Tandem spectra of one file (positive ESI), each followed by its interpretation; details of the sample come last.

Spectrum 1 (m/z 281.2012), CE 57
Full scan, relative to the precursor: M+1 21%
86.0969 Th / 100 C5H12N+ (*CCCN(C)C)
58.0657 Th / 64 C3H8N+ dimethyliminium
281.2014 Th / 37 C19H25N2+ (precursor)
193.0889 Th / 8
208.1123 Th / 5 C15H14N+ (*CN1c2ccccc2CCc2ccccc21)
-> Neutral formula C19H24N2 ([M+H]+); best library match imipramine, SMILES CN(C)CCCN1c2ccccc2CCc2ccccc21. Class: Benzazepines. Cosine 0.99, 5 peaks. Eluted at 0.8 min.

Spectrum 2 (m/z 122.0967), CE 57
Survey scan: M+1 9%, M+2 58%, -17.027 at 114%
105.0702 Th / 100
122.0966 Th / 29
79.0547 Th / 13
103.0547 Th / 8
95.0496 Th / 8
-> No annotation. Eluted at 1.6 min.

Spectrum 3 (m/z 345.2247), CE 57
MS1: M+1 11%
118.0865 Th / 100 C5H12NO2+
228.1456 Th / 44 C9H18N5O2+
169.0973 Th / 24 C8H13N2O2+
58.0657 Th / 20 C3H8N+
59.0736 Th / 10
98.0604 Th / 9 C5H8NO+
141.1023 Th / 6 C7H13N2O+
-> Level 4: C14H29N6O4+. Eluted at 2.4 min.

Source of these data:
Mass spectrometer: Thermo Q Exactive HF hybrid Orbitrap
Dose: 20 µM
Medium: Brain Heart Infusion
Material: bacterial growth medium
Treatment: Imipraminehydrochloride
Run type: medium control
Run details: sample source: bacterial growth media
Study: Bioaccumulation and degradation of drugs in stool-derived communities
